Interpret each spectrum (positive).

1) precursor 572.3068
85.065 [12] (C5H9O+); 93.070 [40] (C7H9+); 107.086 [18] (C8H11+); 121.101 [100] (C9H13+); 149.096 [39] (C10H13O+); 167.106 [67] (C10H15O2+); 191.106 [15] (C12H15O2+); 209.117 [25] (C12H17O3+); 227.127 [42] (C12H19O4+); 311.148 [41] (C16H23O6+)
Result: C28H46NO11+; most likely C28H42O11 as [M+NH4]+. No structure assigned. (p = 0.99). Elutes at 331 s.

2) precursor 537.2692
85.065 [26] (C5H9O+); 93.070 [48] (C7H9+); 121.101 [100] (C9H13+); 149.096 [49] (C10H13O+); 167.107 [39] (C10H15O2+); 187.148 [26] (C14H19+); 191.106 [25] (C12H15O2+); 209.117 [41] (C12H17O3+); 227.127 [30] (C12H19O4+); 357.205 [24] (C22H29O4+)
Result: Composition C28H41O10+; not identified further. (p = 0.98). Elutes at 333 s.

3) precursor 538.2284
97.029 [7] (C5H5O2+); 105.070 [10] (C8H9+); 109.029 [5] (C6H5O2+); 127.039 [7] (C6H7O3+); 133.101 [87] (C10H13+); 135.117 [4] (C10H15+); 145.050 [4] (C6H9O4+); 191.034 [100] (C10H7O4+); 335.075 [15] (C16H15O8+); 353.087 [10] (C16H17O9+)
Result: C26H36NO11+; most likely C26H32O11 as [M+NH4]+. No structure assigned. (p = 0.98). Elutes at 334 s.

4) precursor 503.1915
81.034 [3]; 85.029 [2]; 97.029 [7] (C5H5O2+); 105.070 [4] (C8H9+); 109.029 [6] (C6H5O2+); 127.039 [7] (C6H7O3+); 133.101 [24] (C10H13+); 145.049 [2]; 191.034 [100] (C10H7O4+); 335.075 [10] (C16H15O8+)
Result: Composition C26H31O10+; not identified further. (p = 0.94). Elutes at 335 s.

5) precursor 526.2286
81.034 [2]; 97.029 [5] (C5H5O2+); 109.028 [2]; 121.028 [100] (C7H5O2+); 127.039 [6] (C6H7O3+); 139.039 [31] (C7H7O3+); 145.049 [4]; 265.070 [37] (C13H13O6+); 283.081 [46] (C13H15O7+); 526.230 [1] (precursor)
Result: C25H36NO11+; most likely C25H32O11 as [M+NH4]+. No structure assigned. Class: Fatty Acyls. (p = 0.99). Elutes at 335 s.
Ranked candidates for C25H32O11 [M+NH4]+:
  O=C(O)CC1CCC(=O)C1CC=CCCOC1OC(COC(=O)c2ccc(O)cc2)C(O)C(O)C1O (in silico), p=0.19
  something else, p=0.81

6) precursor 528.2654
85.029 [12] (C4H5O2+); 87.008 [13] (C3H3O3+); 97.029 [97] (C5H5O2+); 105.018 [31] (C3H5O4+); 115.039 [5] (C5H7O3+); 127.039 [8] (C6H7O3+); 145.049 [5] (C6H9O4+); 201.039 [100] (C8H9O6+); 219.050 [26] (C8H11O7+); 345.081 [27]
Result: C22H42NO13+; most likely C22H38O13 as [M+NH4]+. No structure assigned. (p = 0.98). Elutes at 336 s.

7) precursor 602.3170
85.029 [72] (C4H5O2+); 97.029 [28] (C5H5O2+); 105.018 [75] (C3H5O4+); 109.029 [29] (C6H5O2+); 127.039 [100] (C6H7O3+); 145.049 [62] (C6H9O4+); 231.050 [38] (C9H11O7+); 255.210 [44] (C19H27+); 273.221 [61] (C19H29O+); 301.216 [34] (C20H29O2+)
Result: C29H48NO12+; most likely C29H44O12 as [M+NH4]+. No structure assigned. (p = 0.98). Elutes at 336 s.

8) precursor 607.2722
104.045 [1]; 227.053 [2] (C8H12NaO6+); 271.042 [15] (C9H12NaO8+); 349.771 [2]; 359.218 [5] (C20H32NaO4+); 375.942 [1]; 477.088 [1]; 563.279 [11]; 589.259 [2]; 607.271 [100] (precursor)
Result: C29H44NaO12+; most likely C29H44O12 as [M+Na]+. No structure assigned. (p = 0.96). Elutes at 336 s.

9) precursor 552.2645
81.070 [100] (C6H9+); 95.086 [11] (C7H11+); 97.029 [62] (C5H5O2+); 105.018 [14] (C3H5O4+); 137.132 [45] (C10H17+); 184.073 [7]; 201.039 [65] (C8H9O6+); 219.049 [19] (C8H11O7+); 345.081 [16]; 363.093 [8] (C14H19O11+)
Result: C24H42NO13+; most likely C24H38O13 as [M+NH4]+. No structure assigned. Class: Fatty Acyls. (p = 0.99). Elutes at 337 s.

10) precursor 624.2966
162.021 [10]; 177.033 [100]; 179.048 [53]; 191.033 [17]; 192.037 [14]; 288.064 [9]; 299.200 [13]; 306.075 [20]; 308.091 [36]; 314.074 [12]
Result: Unknown. Elutes at 345 s.

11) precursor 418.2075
79.055 [34] (C6H7+); 85.029 [34] (C4H5O2+); 93.070 [100] (C7H9+); 97.029 [11] (C5H5O2+); 105.018 [31] (C3H5O4+); 107.086 [36] (C8H11+); 127.039 [38] (C6H7O3+); 135.117 [87] (C10H15+); 145.049 [22] (C6H9O4+); 231.050 [12] (C9H11O7+)
Result: C19H32NO9+; most likely C19H28O9 as [M+NH4]+. No structure assigned. (p = 0.97). Elutes at 351 s.

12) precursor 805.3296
204.065 [39] (C11H10NO3+); 269.127 [12]; 287.139 [14] (C16H19N2O3+); 325.117 [28] (C18H17N2O4+); 357.141 [19]; 446.169 [19] (C22H26N2O8+•); 458.169 [52] (C26H24N3O5+); 490.196 [14] (C27H28N3O6+); 611.249 [100]; 773.301 [13] (C40H45N4O12+ (loss of CH4O))
Result: Level 3: C41H48N4O13 | [M+H]+ | Ep-PxB-5 or isomer | C=CC1=C(C)C(=Cc2[nH]c(C3c4[nH]c(Cc5[nH]c(C=O)c(C)c5CCOC5OC(CO)C(O)C(O)C5O)c(C)c4C(=O)C3C(=O)OC)c(CCC(=O)O)c2C)NC1=O. Elutes at 352 s.

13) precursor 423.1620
201.036 [1]; 227.053 [1]; 243.047 [10] (C8H12NaO7+); 245.063 [4] (C8H14NaO7+); 271.041 [2] (C9H12NaO8+); 287.037 [49] (C9H12NaO9+); 289.052 [19] (C9H14NaO9+); 337.162 [2]; 379.172 [12] (C18H28NaO7+ (loss of CO2)); 423.161 [100] (precursor)
Result: C19H28NaO9+; most likely C19H28O9 as [M+Na]+. No structure assigned. (p = 0.99). Elutes at 353 s.

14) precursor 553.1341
121.028 [15] (C7H5O2+); 122.121 [2]; 139.039 [5] (C7H7O3+); 181.049 [4]; 265.072 [2]; 271.060 [100] (C15H11O5+); 309.075 [4] (C18H13O5+); 327.085 [3]; 337.070 [16] (C19H13O6+); 355.080 [2]
Result: C28H25O12+; most likely C28H24O12 as [M+H]+. No structure assigned. (p = 0.98). Elutes at 354 s.
Ranked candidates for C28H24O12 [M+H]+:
  O=C(OCC1OC(Oc2cc(O)c3c(=O)cc(-c4ccc(O)cc4)oc3c2)C(O)C(O)C1O)c1ccc(O)cc1 (in silico), p=0.22
  something else, p=0.78

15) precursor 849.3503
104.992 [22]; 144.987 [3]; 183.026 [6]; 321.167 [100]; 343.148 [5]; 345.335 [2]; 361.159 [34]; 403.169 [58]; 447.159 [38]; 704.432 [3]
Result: Unassigned. Elutes at 362 s.

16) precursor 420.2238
81.070 [100] (C6H9+); 85.029 [7] (C4H5O2+); 95.086 [13] (C7H11+); 97.029 [5] (C5H5O2+); 105.018 [11] (C3H5O4+); 127.039 [12] (C6H7O3+); 137.132 [43] (C10H17+); 145.049 [11] (C6H9O4+); 159.029 [2]; 231.049 [5] (C9H11O7+)
Result: C19H34NO9+; most likely C19H30O9 as [M+NH4]+. No structure assigned. (p = 0.98). Elutes at 362 s.
Ranked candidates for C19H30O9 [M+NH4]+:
  C=CC(C)(CCC=C(C)C)OC1OC(COC(=O)CC(=O)O)C(O)C(O)C1O, p=0.44
  CC(C)=CCCC(C)=CCOC1OC(COC(=O)CC(=O)O)C(O)C(O)C1O, p=0.33
  something else, p=0.23

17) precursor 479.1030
69.034 [15] (C4H5O+); 81.034 [19] (C5H5O+); 85.029 [27] (C4H5O2+); 99.044 [10] (C5H7O2+); 109.029 [30] (C6H5O2+); 127.039 [100] (C6H7O3+); 189.039 [11] (C7H9O6+); 213.039 [13] (C9H9O6+); 231.050 [10] (C9H11O7+); 461.092 [15] (C18H21O14+ (loss of H2O))
Result: Ion formula probably C18H23O15+. (p = 0.77). Elutes at 362 s.

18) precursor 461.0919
69.034 [14] (C4H5O+); 81.034 [23] (C5H5O+); 85.029 [38] (C4H5O2+); 97.029 [9] (C5H5O2+); 99.044 [10] (C5H7O2+); 109.029 [36] (C6H5O2+); 127.039 [100] (C6H7O3+); 171.029 [10] (C7H7O5+); 189.039 [18] (C7H9O6+); 213.039 [20] (C9H9O6+)
Result: Ion formula probably C18H21O14+. (p = 0.75). Elutes at 362 s.

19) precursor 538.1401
84.045 [92] (C4H6NO+); 85.029 [25] (C4H5O2+); 109.028 [17] (C6H5O2+); 126.055 [65] (C6H8NO2+); 127.039 [31] (C6H7O3+); 145.050 [11] (C6H9O4+); 168.065 [18] (C8H10NO3+); 272.076 [32] (C11H14NO7+); 290.086 [100] (C11H16NO8+); 538.139 [18] (precursor)
Result: Ion formula probably C20H28NO16+. (p = 0.75). Elutes at 363 s.

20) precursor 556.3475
81.070 [100] (C6H9+); 95.086 [20] (C7H11+); 105.019 [10] (C3H5O4+); 109.102 [8] (C8H13+); 123.117 [5] (C9H15+); 127.039 [8] (C6H7O3+); 135.117 [7] (C10H15+); 137.132 [45] (C10H17+); 145.050 [8] (C6H9O4+); 231.050 [5] (C9H11O7+)
Result: C29H50NO9+; most likely C29H46O9 as [M+NH4]+. No structure assigned. (p = 0.98). Elutes at 363 s.

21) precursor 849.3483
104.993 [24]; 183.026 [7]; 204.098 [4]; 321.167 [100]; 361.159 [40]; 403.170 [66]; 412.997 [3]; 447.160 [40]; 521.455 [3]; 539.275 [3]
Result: No confident match or formula. Elutes at 363 s.

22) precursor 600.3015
85.029 [3]; 105.018 [3]; 127.039 [5] (C6H7O3+); 183.144 [3]; 243.211 [4]; 253.195 [39] (C19H25+); 271.205 [71] (C19H27O+); 299.200 [100] (C20H27O2+); 317.210 [23] (C20H29O3+); 320.708 [3]
Result: C29H46NO12+; most likely C29H42O12 as [M+NH4]+. No structure assigned. (p = 0.96). Elutes at 373 s.

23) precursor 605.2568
62.007 [2]; 227.162 [3] (C11H24NaO3+); 271.042 [7] (C9H12NaO8+); 339.193 [5] (C20H28NaO3+); 357.203 [37] (C20H30NaO4+); 394.941 [4]; 561.264 [15]; 605.256 [100] (precursor)
Result: C29H42NaO12+; most likely C29H42O12 as [M+Na]+. No structure assigned. (p = 0.98). Elutes at 374 s.

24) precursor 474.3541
130.050 [47] (C5H8NO3+); 147.076 [61] (C5H11N2O3+); 172.060 [12] (C7H10NO4+); 189.087 [14] (C7H13N2O4+); 268.263 [51] (C17H34NO+); 286.273 [13] (C17H36NO2+); 292.263 [53] (C19H34NO+); 293.247 [21] (C19H33O2+); 456.342 [25] (C24H46N3O5+ (loss of H2O)); 474.353 [100] (precursor)
Result: C24H48N3O6+; most likely C24H47N3O6 as [M+H]+. No structure assigned. (p = 0.97). Elutes at 402 s.

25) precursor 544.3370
86.097 [20] (C5H12N+); 95.086 [2]; 109.101 [2]; 121.102 [2]; 135.117 [2]; 146.982 [100] (C2H5NaO4P+); 339.289 [42] (C21H39O3+); 361.272 [2]; 485.263 [68] (C23H43NaO7P+ (loss of C3H9N)); 544.338 [35] (precursor)
Result: C26H52NNaO7P+; most likely C26H52NO7P as [M+Na]+. No structure assigned. (p = 0.98). Elutes at 408 s.

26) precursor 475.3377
102.055 [11] (C4H8NO2+); 130.050 [29] (C5H8NO3+); 148.060 [53] (C5H10NO4+); 250.254 [16] (C17H32N+); 268.263 [69] (C17H34NO+); 286.274 [13] (C17H36NO2+); 292.264 [29] (C19H34NO+); 439.317 [22] (C24H43N2O5+ (loss of 2 H2O)); 457.328 [41] (C24H45N2O6+ (loss of H2O)); 475.337 [100] (precursor)
Result: Formula only (level 4): C24H46N2O7, [M+H]+. Elutes at 409 s.

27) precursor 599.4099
107.086 [20] (C8H11+); 121.101 [27] (C9H13+); 157.101 [20] (C12H13+); 165.090 [37] (C10H13O2+); 167.107 [23] (C10H15O2+); 207.138 [21] (C13H19O2+); 221.153 [72] (C14H21O2+); 233.153 [29] (C15H21O2+); 507.346 [93] (C33H47O4+ (loss of C7H8)); 599.407 [100] (precursor)
Result: Composition C40H55O4+; not identified further. (p = 0.99). Elutes at 437 s.

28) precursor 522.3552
81.070 [3]; 86.097 [2]; 95.086 [2]; 104.107 [30] (C5H14NO+); 184.073 [65] (C5H15NO4P+); 263.236 [2]; 337.273 [100] (C21H37O3+); 350.269 [2]; 504.344 [5] (C26H51NO6P+ (loss of H2O)); 522.354 [21] (precursor)
Result: Lipid: LPC 18:1 (C26H52NO7P, [M+H]+). Elutes at 447 s.

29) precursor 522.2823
67.055 [4]; 69.071 [3]; 81.070 [6] (C6H9+); 83.086 [4]; 88.040 [3]; 95.086 [6] (C7H11+); 104.107 [11] (C5H14NO+); 109.101 [3]; 184.073 [40] (C5H15NO4P+); 337.273 [100] (C21H37O3+)
Result: C24H45NO9P+; most likely C24H44NO9P as [M+H]+. No structure assigned. Class: Glycerophospholipids. (p = 0.94). Elutes at 457 s.

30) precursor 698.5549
94.065 [2]; 119.086 [13] (C9H11+); 250.252 [5] (C17H32N+); 256.264 [3]; 262.252 [100] (C18H32N+); 280.263 [9] (C18H34NO+); 500.482 [6] (C34H62NO+); 502.500 [2]; 518.492 [13] (C34H64NO2+); 680.545 [5] (C40H74NO7+ (loss of H2O))
Result: C40H76NO8+; most likely C40H75NO8 as [M+H]+. No structure assigned. (p = 0.96). Elutes at 462 s.

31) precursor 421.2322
141.088 [1]; 146.982 [20] (C2H5NaO4P+); 203.044 [6] (C6H13NaO4P+); 221.055 [8] (C6H15NaO5P+); 321.143 [32] (C12H27NaO6P+); 421.232 [100] (precursor)
Result: C18H39NaO7P+; most likely C18H39O7P as [M+Na]+. No structure assigned. Class: Organic phosphoric acids and derivatives. (p = 1.00). Elutes at 492 s.
Ranked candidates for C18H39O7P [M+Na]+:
  Tri(butoxyethyl)phosphate, CCCCOCCOP(=O)(OCCOCCCC)OCCOCCCC, p=0.17
  something else, p=0.83

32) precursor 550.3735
131.106 [4]; 135.080 [22] (C9H11O+); 173.096 [8] (C12H13O+); 175.111 [3]; 191.106 [2]; 209.117 [2]; 235.133 [2]; 253.143 [4]; 265.179 [100] (C16H25O3+); 309.205 [13] (C18H29O4+)
Result: Composition C31H52NO7+; not identified further. (p = 1.00). Elutes at 500 s.

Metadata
Sample origin: Plectranthus bipinnatus
Instrument: Orbitrap Fusion
Run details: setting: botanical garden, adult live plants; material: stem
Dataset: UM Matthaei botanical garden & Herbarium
